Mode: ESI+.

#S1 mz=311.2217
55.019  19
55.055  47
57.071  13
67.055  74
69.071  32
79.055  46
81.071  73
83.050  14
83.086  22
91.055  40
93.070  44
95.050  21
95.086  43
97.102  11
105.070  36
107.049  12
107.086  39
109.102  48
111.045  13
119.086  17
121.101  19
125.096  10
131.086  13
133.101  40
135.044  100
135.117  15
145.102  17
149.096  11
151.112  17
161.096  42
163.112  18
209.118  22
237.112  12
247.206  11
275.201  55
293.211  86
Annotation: Ion formula C18H31O4+; adduct and structure open. Confidence 1.00. CE 27.5.
Peak formulas, by exact mass: 55.019 C3H3O+; 55.055 C4H7+; 57.071 C4H9+; 67.055 C5H7+; 69.071 C5H9+; 79.055 C6H7+; 81.071 C6H9+; 83.050 C5H7O+; 83.086 C6H11+; 91.055 C7H7+; 93.070 C7H9+; 95.050 C6H7O+; 95.086 C7H11+; 97.102 C7H13+; 105.070 C8H9+; 107.049 C7H7O+; 107.086 C8H11+; 109.102 C8H13+; 111.045 C6H7O2+; 119.086 C9H11+; 121.101 C9H13+; 125.096 C8H13O+; 131.086 C10H11+; 133.101 C10H13+; 135.044 C8H7O2+; 135.117 C10H15+; 145.102 C11H13+; 149.096 C10H13O+; 151.112 C10H15O+; 161.096 C11H13O+; 163.112 C11H15O+; 209.118 C12H17O3+; 247.206 C17H27O+; 275.201 C18H27O2+; 293.211 C18H29O3+

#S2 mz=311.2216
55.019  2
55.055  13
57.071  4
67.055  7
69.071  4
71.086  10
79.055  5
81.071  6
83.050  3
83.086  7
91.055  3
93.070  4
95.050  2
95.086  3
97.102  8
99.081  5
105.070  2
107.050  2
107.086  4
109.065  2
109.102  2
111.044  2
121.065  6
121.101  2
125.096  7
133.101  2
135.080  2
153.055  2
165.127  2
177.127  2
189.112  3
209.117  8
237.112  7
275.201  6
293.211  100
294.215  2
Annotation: Ion formula C18H31O4+; adduct and structure open. Confidence 1.00. CE 27.5.
Peak formulas, by exact mass: 55.055 C4H7+; 67.055 C5H7+; 71.086 C5H11+; 79.055 C6H7+; 81.071 C6H9+; 83.086 C6H11+; 97.102 C7H13+; 99.081 C6H11O+; 121.065 C8H9O+; 125.096 C8H13O+; 209.117 C12H17O3+; 275.201 C18H27O2+; 293.211 C18H29O3+

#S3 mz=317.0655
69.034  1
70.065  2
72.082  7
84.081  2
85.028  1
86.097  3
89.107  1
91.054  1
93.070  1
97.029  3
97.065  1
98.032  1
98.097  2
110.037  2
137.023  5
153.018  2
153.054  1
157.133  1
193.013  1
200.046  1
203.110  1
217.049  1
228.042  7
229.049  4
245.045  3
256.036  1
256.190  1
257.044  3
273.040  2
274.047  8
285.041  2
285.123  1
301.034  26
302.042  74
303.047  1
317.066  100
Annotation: [M+H]+, C16H12O7, c12c(O)cc(O)cc1oc(-c1ccc(O)c(O)c1)c(OC)c2=O, 3-O-methylquercetin [level 2] The spectrum does not separate it from Azaleatin (COc1cc(O)cc2oc(-c3ccc(O)c(O)c3)c(O)c(=O)c12). CE 27.5.
Peak formulas, by exact mass: 137.023 C7H5O3+; 153.018 C7H5O4+; 193.013 C9H5O5+; 229.049 C13H9O4+; 245.045 C13H9O5+; 257.044 C14H9O5+; 273.040 C14H9O6+; 274.047 C14H10O6+•; 285.041 C15H9O6+; 301.034 C15H9O7+; 302.042 C15H10O7+•; 317.066 C16H13O7+ (precursor)

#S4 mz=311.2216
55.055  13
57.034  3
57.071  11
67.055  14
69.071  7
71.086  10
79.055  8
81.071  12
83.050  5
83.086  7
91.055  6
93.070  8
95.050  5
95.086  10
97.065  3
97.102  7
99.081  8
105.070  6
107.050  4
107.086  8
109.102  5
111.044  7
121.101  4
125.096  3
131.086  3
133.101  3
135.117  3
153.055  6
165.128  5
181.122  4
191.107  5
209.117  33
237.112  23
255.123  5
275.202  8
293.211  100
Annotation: Ion formula C18H31O4+; adduct and structure open. Confidence 0.99. CE 27.5.
Peak formulas, by exact mass: 55.055 C4H7+; 57.071 C4H9+; 67.055 C5H7+; 69.071 C5H9+; 71.086 C5H11+; 79.055 C6H7+; 81.071 C6H9+; 83.050 C5H7O+; 83.086 C6H11+; 91.055 C7H7+; 93.070 C7H9+; 95.050 C6H7O+; 95.086 C7H11+; 97.102 C7H13+; 99.081 C6H11O+; 105.070 C8H9+; 107.086 C8H11+; 109.102 C8H13+; 111.044 C6H7O2+; 121.101 C9H13+; 153.055 C8H9O3+; 165.128 C11H17O+; 209.117 C12H17O3+; 275.202 C18H27O2+; 293.211 C18H29O3+

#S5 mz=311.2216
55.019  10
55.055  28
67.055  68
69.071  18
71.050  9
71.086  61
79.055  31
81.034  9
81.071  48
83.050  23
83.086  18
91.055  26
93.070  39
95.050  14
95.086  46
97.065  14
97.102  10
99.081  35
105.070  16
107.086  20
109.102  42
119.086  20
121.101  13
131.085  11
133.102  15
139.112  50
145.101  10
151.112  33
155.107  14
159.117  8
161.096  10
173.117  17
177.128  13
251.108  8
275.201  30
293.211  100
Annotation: Ion formula C18H31O4+; adduct and structure open. Confidence 1.00. CE 27.5.
Peak formulas, by exact mass: 55.019 C3H3O+; 55.055 C4H7+; 67.055 C5H7+; 69.071 C5H9+; 71.050 C4H7O+; 71.086 C5H11+; 79.055 C6H7+; 81.034 C5H5O+; 81.071 C6H9+; 83.050 C5H7O+; 83.086 C6H11+; 91.055 C7H7+; 93.070 C7H9+; 95.050 C6H7O+; 95.086 C7H11+; 97.065 C6H9O+; 97.102 C7H13+; 99.081 C6H11O+; 105.070 C8H9+; 107.086 C8H11+; 109.102 C8H13+; 119.086 C9H11+; 121.101 C9H13+; 131.085 C10H11+; 133.102 C10H13+; 139.112 C9H15O+; 145.101 C11H13+; 151.112 C10H15O+; 155.107 C9H15O2+; 159.117 C12H15+; 161.096 C11H13O+; 173.117 C9H17O3+; 177.128 C12H17O+; 275.201 C18H27O2+; 293.211 C18H29O3+

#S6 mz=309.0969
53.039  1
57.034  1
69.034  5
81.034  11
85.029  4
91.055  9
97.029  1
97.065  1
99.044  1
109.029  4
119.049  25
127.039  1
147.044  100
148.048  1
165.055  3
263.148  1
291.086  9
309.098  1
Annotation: Ion formula C15H17O7+; adduct and structure open. Class: Cinnamic acids and derivatives. Confidence 1.00. CE 27.5.
Peak formulas, by exact mass: 69.034 C4H5O+; 81.034 C5H5O+; 91.055 C7H7+; 109.029 C6H5O2+; 119.049 C8H7O+; 147.044 C9H7O2+; 291.086 C15H15O6+; 309.098 C15H17O7+ (precursor)

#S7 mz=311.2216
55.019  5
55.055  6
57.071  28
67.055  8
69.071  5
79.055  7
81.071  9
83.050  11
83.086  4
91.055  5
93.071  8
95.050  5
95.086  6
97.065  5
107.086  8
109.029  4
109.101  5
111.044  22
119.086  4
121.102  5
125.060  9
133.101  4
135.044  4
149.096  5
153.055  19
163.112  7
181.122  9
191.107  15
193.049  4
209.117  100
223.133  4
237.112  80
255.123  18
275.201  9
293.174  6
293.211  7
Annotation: Ion formula C18H31O4+; adduct and structure open. Confidence 0.99. CE 27.5.
Peak formulas, by exact mass: 55.019 C3H3O+; 55.055 C4H7+; 57.071 C4H9+; 67.055 C5H7+; 69.071 C5H9+; 79.055 C6H7+; 81.071 C6H9+; 83.050 C5H7O+; 83.086 C6H11+; 91.055 C7H7+; 93.071 C7H9+; 95.050 C6H7O+; 95.086 C7H11+; 97.065 C6H9O+; 107.086 C8H11+; 109.029 C6H5O2+; 109.101 C8H13+; 111.044 C6H7O2+; 121.102 C9H13+; 125.060 C7H9O2+; 133.101 C10H13+; 135.044 C8H7O2+; 149.096 C10H13O+; 153.055 C8H9O3+; 163.112 C11H15O+; 181.122 C11H17O2+; 209.117 C12H17O3+; 223.133 C13H19O3+; 275.201 C18H27O2+; 293.211 C18H29O3+

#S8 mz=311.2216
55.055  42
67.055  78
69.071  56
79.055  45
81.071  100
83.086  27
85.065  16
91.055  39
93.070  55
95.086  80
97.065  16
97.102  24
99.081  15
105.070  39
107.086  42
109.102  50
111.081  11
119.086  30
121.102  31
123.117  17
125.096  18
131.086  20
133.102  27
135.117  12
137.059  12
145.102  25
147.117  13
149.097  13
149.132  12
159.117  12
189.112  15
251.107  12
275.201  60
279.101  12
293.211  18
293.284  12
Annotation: Ion formula C18H31O4+; adduct and structure open. Confidence 1.00. CE 27.5.
Peak formulas, by exact mass: 55.055 C4H7+; 67.055 C5H7+; 69.071 C5H9+; 79.055 C6H7+; 81.071 C6H9+; 83.086 C6H11+; 85.065 C5H9O+; 91.055 C7H7+; 93.070 C7H9+; 95.086 C7H11+; 97.065 C6H9O+; 97.102 C7H13+; 99.081 C6H11O+; 105.070 C8H9+; 107.086 C8H11+; 109.102 C8H13+; 111.081 C7H11O+; 119.086 C9H11+; 121.102 C9H13+; 123.117 C9H15+; 125.096 C8H13O+; 131.086 C10H11+; 133.102 C10H13+; 135.117 C10H15+; 137.059 C8H9O2+; 145.102 C11H13+; 147.117 C11H15+; 149.097 C10H13O+; 149.132 C11H17+; 159.117 C12H15+; 189.112 C9H17O4+; 275.201 C18H27O2+; 293.211 C18H29O3+

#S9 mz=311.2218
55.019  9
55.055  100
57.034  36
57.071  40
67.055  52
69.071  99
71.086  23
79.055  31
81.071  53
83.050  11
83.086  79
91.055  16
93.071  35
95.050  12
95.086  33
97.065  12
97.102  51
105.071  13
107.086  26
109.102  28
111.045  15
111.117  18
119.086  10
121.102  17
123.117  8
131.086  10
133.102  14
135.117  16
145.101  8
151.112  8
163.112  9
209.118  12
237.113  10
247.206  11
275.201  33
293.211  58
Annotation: Ion formula C18H31O4+; adduct and structure open. Confidence 1.00. CE 27.5.
Peak formulas, by exact mass: 55.019 C3H3O+; 55.055 C4H7+; 57.034 C3H5O+; 57.071 C4H9+; 67.055 C5H7+; 69.071 C5H9+; 71.086 C5H11+; 79.055 C6H7+; 81.071 C6H9+; 83.050 C5H7O+; 83.086 C6H11+; 91.055 C7H7+; 93.071 C7H9+; 95.050 C6H7O+; 95.086 C7H11+; 97.065 C6H9O+; 97.102 C7H13+; 105.071 C8H9+; 107.086 C8H11+; 109.102 C8H13+; 111.045 C6H7O2+; 111.117 C8H15+; 119.086 C9H11+; 121.102 C9H13+; 123.117 C9H15+; 131.086 C10H11+; 133.102 C10H13+; 135.117 C10H15+; 145.101 C11H13+; 151.112 C10H15O+; 163.112 C11H15O+; 209.118 C12H17O3+; 247.206 C17H27O+; 275.201 C18H27O2+; 293.211 C18H29O3+

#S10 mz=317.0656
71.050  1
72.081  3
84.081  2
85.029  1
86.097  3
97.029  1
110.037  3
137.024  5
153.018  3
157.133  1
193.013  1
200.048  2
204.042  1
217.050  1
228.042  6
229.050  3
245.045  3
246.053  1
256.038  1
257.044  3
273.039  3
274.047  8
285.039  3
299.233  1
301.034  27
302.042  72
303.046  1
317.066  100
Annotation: [M+H]+, C16H12O7, Oc1cc(-c2oc3cc(O)cc(O)c3c(=O)c2OC)ccc1O, 3-O-methylquercetin [level 2]. CE 27.5.
Peak formulas, by exact mass: 137.024 C7H5O3+; 153.018 C7H5O4+; 193.013 C9H5O5+; 229.050 C13H9O4+; 245.045 C13H9O5+; 257.044 C14H9O5+; 274.047 C14H10O6+•; 285.039 C15H9O6+; 301.034 C15H9O7+; 302.042 C15H10O7+•; 317.066 C16H13O7+ (precursor)

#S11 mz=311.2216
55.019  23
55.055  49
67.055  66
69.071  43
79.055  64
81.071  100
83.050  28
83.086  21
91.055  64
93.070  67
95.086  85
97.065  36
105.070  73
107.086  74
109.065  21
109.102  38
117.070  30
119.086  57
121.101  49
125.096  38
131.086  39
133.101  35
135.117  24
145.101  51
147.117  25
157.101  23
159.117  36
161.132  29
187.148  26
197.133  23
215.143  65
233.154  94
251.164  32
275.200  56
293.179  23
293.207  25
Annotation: Ion formula C18H31O4+; adduct and structure open. Confidence 0.99. CE 27.5.
Peak formulas, by exact mass: 55.019 C3H3O+; 55.055 C4H7+; 67.055 C5H7+; 69.071 C5H9+; 79.055 C6H7+; 81.071 C6H9+; 83.050 C5H7O+; 83.086 C6H11+; 91.055 C7H7+; 93.070 C7H9+; 95.086 C7H11+; 97.065 C6H9O+; 105.070 C8H9+; 107.086 C8H11+; 109.065 C7H9O+; 109.102 C8H13+; 117.070 C9H9+; 119.086 C9H11+; 121.101 C9H13+; 125.096 C8H13O+; 131.086 C10H11+; 133.101 C10H13+; 135.117 C10H15+; 145.101 C11H13+; 147.117 C11H15+; 157.101 C12H13+; 159.117 C12H15+; 161.132 C12H17+; 197.133 C15H17+; 215.143 C15H19O+; 233.154 C15H21O2+; 251.164 C15H23O3+

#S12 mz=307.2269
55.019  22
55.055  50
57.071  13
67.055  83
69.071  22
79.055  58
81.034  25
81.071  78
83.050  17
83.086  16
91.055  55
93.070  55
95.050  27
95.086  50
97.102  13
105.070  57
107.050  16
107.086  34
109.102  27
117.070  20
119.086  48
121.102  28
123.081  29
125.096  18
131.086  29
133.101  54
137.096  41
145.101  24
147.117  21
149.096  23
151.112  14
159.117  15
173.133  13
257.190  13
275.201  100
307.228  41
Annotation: Ion formula C19H31O3+; adduct and structure open. Confidence 1.00. CE 27.5.
Peak formulas, by exact mass: 55.019 C3H3O+; 55.055 C4H7+; 57.071 C4H9+; 67.055 C5H7+; 69.071 C5H9+; 79.055 C6H7+; 81.034 C5H5O+; 81.071 C6H9+; 83.050 C5H7O+; 83.086 C6H11+; 91.055 C7H7+; 93.070 C7H9+; 95.050 C6H7O+; 95.086 C7H11+; 97.102 C7H13+; 105.070 C8H9+; 107.050 C7H7O+; 107.086 C8H11+; 109.102 C8H13+; 117.070 C9H9+; 119.086 C9H11+; 121.102 C9H13+; 123.081 C8H11O+; 125.096 C8H13O+; 131.086 C10H11+; 133.101 C10H13+; 137.096 C9H13O+; 145.101 C11H13+; 147.117 C11H15+; 149.096 C10H13O+; 151.112 C10H15O+; 159.117 C12H15+; 173.133 C13H17+; 257.190 C18H25O+; 275.201 C18H27O2+; 307.228 C19H31O3+ (precursor)
Possible structures for C19H30O3 [M+H]+ (probability): CCC=CCC1C(=O)C=CC1CCCCCCCC(=O)OC 0.10; not listed 0.90

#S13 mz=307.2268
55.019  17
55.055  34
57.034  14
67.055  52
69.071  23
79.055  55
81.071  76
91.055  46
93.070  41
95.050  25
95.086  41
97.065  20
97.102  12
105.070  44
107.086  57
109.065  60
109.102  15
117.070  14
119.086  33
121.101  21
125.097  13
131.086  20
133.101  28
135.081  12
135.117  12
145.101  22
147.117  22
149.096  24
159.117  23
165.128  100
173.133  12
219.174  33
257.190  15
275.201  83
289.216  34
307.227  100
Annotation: Ion formula C19H31O3+; adduct and structure open. Confidence 1.00. CE 27.5.
Peak formulas, by exact mass: 55.019 C3H3O+; 55.055 C4H7+; 57.034 C3H5O+; 67.055 C5H7+; 69.071 C5H9+; 79.055 C6H7+; 81.071 C6H9+; 91.055 C7H7+; 93.070 C7H9+; 95.050 C6H7O+; 95.086 C7H11+; 97.065 C6H9O+; 97.102 C7H13+; 105.070 C8H9+; 107.086 C8H11+; 109.065 C7H9O+; 109.102 C8H13+; 117.070 C9H9+; 119.086 C9H11+; 121.101 C9H13+; 125.097 C8H13O+; 131.086 C10H11+; 133.101 C10H13+; 135.081 C9H11O+; 135.117 C10H15+; 145.101 C11H13+; 147.117 C11H15+; 149.096 C10H13O+; 159.117 C12H15+; 165.128 C11H17O+; 173.133 C13H17+; 219.174 C15H23O+; 257.190 C18H25O+; 275.201 C18H27O2+; 307.227 C19H31O3+ (precursor)
Possible structures for C19H30O3 [M+H]+ (probability): CCC=CCC1C(=O)C=CC1CCCCCCCC(=O)OC 0.10; not listed 0.90

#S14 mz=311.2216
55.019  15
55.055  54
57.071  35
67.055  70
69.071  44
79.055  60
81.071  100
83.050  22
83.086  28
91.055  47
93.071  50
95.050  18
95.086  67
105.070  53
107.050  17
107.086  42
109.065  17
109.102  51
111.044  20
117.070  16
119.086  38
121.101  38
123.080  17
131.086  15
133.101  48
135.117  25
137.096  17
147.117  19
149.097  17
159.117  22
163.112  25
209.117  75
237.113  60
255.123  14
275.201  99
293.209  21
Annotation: Ion formula C18H31O4+; adduct and structure open. Confidence 1.00. CE 27.5.
Peak formulas, by exact mass: 55.019 C3H3O+; 55.055 C4H7+; 57.071 C4H9+; 67.055 C5H7+; 69.071 C5H9+; 79.055 C6H7+; 81.071 C6H9+; 83.050 C5H7O+; 83.086 C6H11+; 91.055 C7H7+; 93.071 C7H9+; 95.050 C6H7O+; 95.086 C7H11+; 105.070 C8H9+; 107.050 C7H7O+; 107.086 C8H11+; 109.065 C7H9O+; 109.102 C8H13+; 111.044 C6H7O2+; 117.070 C9H9+; 119.086 C9H11+; 121.101 C9H13+; 123.080 C8H11O+; 131.086 C10H11+; 133.101 C10H13+; 135.117 C10H15+; 137.096 C9H13O+; 147.117 C11H15+; 149.097 C10H13O+; 159.117 C12H15+; 163.112 C11H15O+; 209.117 C12H17O3+; 275.201 C18H27O2+

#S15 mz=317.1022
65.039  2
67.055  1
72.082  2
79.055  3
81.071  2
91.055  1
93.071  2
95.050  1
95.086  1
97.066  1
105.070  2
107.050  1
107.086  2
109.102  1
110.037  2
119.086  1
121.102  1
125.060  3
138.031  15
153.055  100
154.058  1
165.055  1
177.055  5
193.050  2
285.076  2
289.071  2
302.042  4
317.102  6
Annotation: C17H17O6+; most likely C17H16O6 as [M+H]+. No structure assigned. Class: Isoflavonoids. Confidence 0.92. CE 27.5.
Peak formulas, by exact mass: 138.031 C7H6O3+•; 153.055 C8H9O3+; 177.055 C10H9O3+; 317.102 C17H17O6+ (precursor)
Possible structures for C17H16O6 [M+H]+ (probability): Melilotocarpan D, COc1ccc2c(c1O)OC1c3ccc(OC)c(O)c3OCC21 0.06; COc1cc2c(cc1O)OCC1c3ccc(OC)c(O)c3OC21 0.05; not listed 0.89

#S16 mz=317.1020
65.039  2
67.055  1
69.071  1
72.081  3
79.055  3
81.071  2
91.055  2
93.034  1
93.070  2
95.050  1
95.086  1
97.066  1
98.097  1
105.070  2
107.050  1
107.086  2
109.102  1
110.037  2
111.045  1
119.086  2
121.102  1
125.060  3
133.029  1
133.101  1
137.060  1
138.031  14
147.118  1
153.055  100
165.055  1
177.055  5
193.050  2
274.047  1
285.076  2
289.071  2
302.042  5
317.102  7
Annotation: C17H17O6+; most likely C17H16O6 as [M+H]+. No structure assigned. Class: Isoflavonoids. Confidence 0.91. CE 27.5.
Peak formulas, by exact mass: 138.031 C7H6O3+•; 153.055 C8H9O3+; 177.055 C10H9O3+; 317.102 C17H17O6+ (precursor)
Possible structures for C17H16O6 [M+H]+ (probability): Melilotocarpan D, COc1ccc2c(c1O)OC1c3ccc(OC)c(O)c3OCC21 0.06; COc1cc2c(cc1O)OCC1c3ccc(OC)c(O)c3OC21 0.05; not listed 0.89

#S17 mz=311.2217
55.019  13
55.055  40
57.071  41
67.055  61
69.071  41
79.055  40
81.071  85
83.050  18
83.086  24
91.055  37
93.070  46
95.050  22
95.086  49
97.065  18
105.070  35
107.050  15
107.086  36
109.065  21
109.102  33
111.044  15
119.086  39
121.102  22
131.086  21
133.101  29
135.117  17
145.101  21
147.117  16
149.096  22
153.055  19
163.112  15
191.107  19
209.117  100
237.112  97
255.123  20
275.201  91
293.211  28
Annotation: Ion formula C18H31O4+; adduct and structure open. Confidence 0.99. CE 27.5.
Peak formulas, by exact mass: 55.019 C3H3O+; 55.055 C4H7+; 57.071 C4H9+; 67.055 C5H7+; 69.071 C5H9+; 79.055 C6H7+; 81.071 C6H9+; 83.050 C5H7O+; 83.086 C6H11+; 91.055 C7H7+; 93.070 C7H9+; 95.050 C6H7O+; 95.086 C7H11+; 97.065 C6H9O+; 105.070 C8H9+; 107.050 C7H7O+; 107.086 C8H11+; 109.065 C7H9O+; 109.102 C8H13+; 111.044 C6H7O2+; 119.086 C9H11+; 121.102 C9H13+; 131.086 C10H11+; 133.101 C10H13+; 135.117 C10H15+; 145.101 C11H13+; 147.117 C11H15+; 149.096 C10H13O+; 153.055 C8H9O3+; 163.112 C11H15O+; 209.117 C12H17O3+; 275.201 C18H27O2+; 293.211 C18H29O3+

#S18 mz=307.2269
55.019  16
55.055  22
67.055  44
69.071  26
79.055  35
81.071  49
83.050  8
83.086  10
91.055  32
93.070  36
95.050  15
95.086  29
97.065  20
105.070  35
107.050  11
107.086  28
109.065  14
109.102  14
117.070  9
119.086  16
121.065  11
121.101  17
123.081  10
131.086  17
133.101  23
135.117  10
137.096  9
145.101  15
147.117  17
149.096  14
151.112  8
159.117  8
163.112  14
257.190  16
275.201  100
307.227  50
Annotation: Ion formula C19H31O3+; adduct and structure open. Confidence 1.00. CE 27.5.
Peak formulas, by exact mass: 55.019 C3H3O+; 55.055 C4H7+; 67.055 C5H7+; 69.071 C5H9+; 79.055 C6H7+; 81.071 C6H9+; 83.050 C5H7O+; 83.086 C6H11+; 91.055 C7H7+; 93.070 C7H9+; 95.050 C6H7O+; 95.086 C7H11+; 97.065 C6H9O+; 105.070 C8H9+; 107.050 C7H7O+; 107.086 C8H11+; 109.065 C7H9O+; 109.102 C8H13+; 117.070 C9H9+; 119.086 C9H11+; 121.065 C8H9O+; 121.101 C9H13+; 123.081 C8H11O+; 131.086 C10H11+; 133.101 C10H13+; 135.117 C10H15+; 137.096 C9H13O+; 145.101 C11H13+; 147.117 C11H15+; 149.096 C10H13O+; 151.112 C10H15O+; 159.117 C12H15+; 163.112 C11H15O+; 257.190 C18H25O+; 275.201 C18H27O2+; 307.227 C19H31O3+ (precursor)
Possible structures for C19H30O3 [M+H]+ (probability): CCC=CCC1C(=O)C=CC1CCCCCCCC(=O)OC 0.10; not listed 0.90

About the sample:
Organism listed for the study: Pterocarpus macrocarpus
Instrument: Q Exactive
Dataset: Reference metabolome of Pterocarpus macrocarpus, several tissues, redundant spectra removed
